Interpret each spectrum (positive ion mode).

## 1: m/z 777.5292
309.2567 176 C23H33+
325.2522 411 C23H33O+
326.2548 87
353.2465 170 C24H33O2+
355.2623 310 C24H35O2+
371.2579 999 C24H35O3+
372.2603 213
373.2724 300 C24H37O3+
389.2683 136 C24H37O4+
391.2816 125
Call: Ion formula C48H73O8+; adduct and structure open. Likely class: Steroids and steroid derivatives. Retention 347 s.

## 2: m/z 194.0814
89.0371 106
91.0538 999 C7H7+
92.0573 112
117.0597 120
118.0610 108
128.0480 115
135.0513 96
146.0594 641 C9H8NO+
156.9452 96
162.0543 96 C9H8NO2+
Call: Ion formula C10H12NO3+; adduct and structure open. Retention 128 s.

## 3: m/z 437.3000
149.0954 682 C10H13O+
161.0954 588 C11H13O+
175.0756 634 C11H11O2+
175.1111 857 C12H15O+
245.1893 999 C17H25O+
273.1852 693 C18H25O2+
342.2445 589
400.3208 598
401.2776 912 C24H37N2O3+
419.2909 574 C24H39N2O4+
Call: Ion formula probably C24H41N2O5+. Retention 323 s.

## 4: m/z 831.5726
131.0705 53 C6H11O3+
351.2498 50 C19H36NaO4+
425.2635 155
425.3122 24
426.2645 39
427.2806 999 C25H40NaO4+
428.2840 284
429.2838 50
501.3186 21
Call: Ion formula C50H80NaO8+; adduct and structure open. Retention 388 s.

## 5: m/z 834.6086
355.2630 972 C24H35O2+
356.2654 251
373.2731 999 C24H37O3+
374.2760 235
375.2774 41
391.2830 77 C24H39O4+
426.3206 273 C24H44NO5+
427.3230 63
429.2578 49 C33H33+
431.2758 204
Call: Ion formula C48H84NO10+; adduct and structure open. Likely class: Steroids and steroid derivatives. Retention 316 s.

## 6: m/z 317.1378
107.0865 269
113.0227 265 C5H5O3+
123.0435 884 C7H7O2+
137.0614 235
141.0171 240 C6H5O4+
149.0602 599 C9H9O2+
160.0509 366 C10H8O2+•
161.0584 344
163.0752 486 C10H11O2+
175.0753 999 C11H11O2+
Call: Ion formula C18H21O5+; adduct and structure open. Retention 167 s.

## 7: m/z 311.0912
107.0480 173 C7H7O+
144.0541 145
189.0710 133
190.0775 120 C15H10+•
202.0773 138 C16H10+•
209.0962 134 C15H13O+
219.0800 355 C16H11O+
228.0483 185
247.0751 999 C17H11O2+
248.0793 248
Call: Ion formula C18H15O5+; adduct and structure open. Retention 210 s.

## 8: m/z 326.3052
81.0682 372
93.0711 327
95.0858 328 C7H11+
109.1018 469 C8H13+
112.0768 183
121.1016 735 C9H13+
135.1181 197
308.2939 999 C20H38NO+
309.2777 699 C20H37O2+
326.3064 202 precursor
Call: Ion formula C20H40NO2+; adduct and structure open. Retention 459 s.

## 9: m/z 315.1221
105.0706 470 C8H9+
107.0496 999 C7H7O+
123.0446 478 C7H7O2+
133.0638 767 C9H9O+
145.0644 397 C10H9O+
147.0806 421 C10H11O+
149.0594 788 C9H9O2+
159.0797 284 C11H11O+
159.1155 583
171.0847 269
Call: Ion formula C18H19O5+; adduct and structure open. Retention 232 s.
Structure candidates for C18H18O5 [M+H]+, most likely first: 6-Hydroxyenterolactone, O=C1OCC(Cc2cccc(O)c2)C1Cc1cc(O)ccc1O: 10% | 7-Hydroxyenterolactone, O=C1OCC(Cc2cccc(O)c2)C1C(O)c1cccc(O)c1: 8% | 5-Hydroxyenterolactone, O=C1OCC(Cc2cccc(O)c2)C1Cc1cc(O)cc(O)c1: 6% | 6'-Hydroxyenterolactone, O=C1OCC(Cc2cc(O)ccc2O)C1Cc1cccc(O)c1: 6% | 2'-Hydroxyenterolactone, O=C1OCC(Cc2cccc(O)c2O)C1Cc1cccc(O)c1: 5% | something else: 65%

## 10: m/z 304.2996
81.0748 80
91.0535 400 C7H7+
108.0885 87
149.0973 120
169.0758 84
212.2365 999 C14H30N+
213.2380 171
235.1685 156
302.3066 90
304.2991 478 precursor
Call: Ion formula C21H38N+; adduct and structure open. Likely class: Benzene and substituted derivatives. Retention 382 s.

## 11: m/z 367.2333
129.1034 183
130.0846 177
146.0592 176 C9H8NO+
147.0934 176
179.1175 999 C10H15N2O+
182.0804 226 C9H12NO3+
262.1929 269
304.1983 219
350.2072 914 C18H28N3O4+
367.2306 195 precursor
Call: Ion formula probably C18H31N4O4+. Retention 151 s.

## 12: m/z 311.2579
79.0547 276 C6H7+
91.0550 398 C7H7+
95.0848 999 C7H11+
105.0700 422 C8H9+
109.1003 548 C8H13+
110.0992 342
121.1016 405 C9H13+
123.0801 280 C8H11O+
123.1159 312 C9H15+
135.1171 352 C10H15+
Call: Ion formula C19H35O3+; adduct and structure open. Retention 391 s.

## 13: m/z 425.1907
178.0851 110 C10H12NO2+
196.0962 386 C10H14NO3+
214.1079 652 C10H16NO4+
215.1093 135
232.1173 404 C10H18NO5+
263.1401 114
292.1163 113 C15H18NO5+
389.1698 999 C20H25N2O6+
390.1738 149
407.1786 124
Call: Ion C20H29N2O8+, likely [M+H]+ of C20H28N2O8; structure open. Likely class: Carboxylic acids and derivatives. Retention 72 s.
Structure candidates for C20H28N2O8 [M+H]+, most likely first: O=C(O)C(Cc1ccccc1)NC(=O)C1CCCN1CC(=O)C(O)C(O)C(O)CO (in silico): 18% | O=C(O)C(Cc1ccccc1)NC(=O)C1CCCN1CC1(O)OC(CO)C(O)C1O (in silico): 6% | something else: 76%

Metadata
Species: Mus musculus
MS platform: maXis
Study design: Fecal metabolomics of young male mice given human milk oligosaccharides or related oligosaccharides (2FL, 3SL, 6SL, GOS, pooled HMO) in drinking water. Feces were sampled before, during and after treatment to follow the metabolic effect over time.
Treatment stage: Post-treatment
Treatment: drinking water only (control)
Material: feces
Method: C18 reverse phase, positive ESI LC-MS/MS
Time: day after treatment: d16
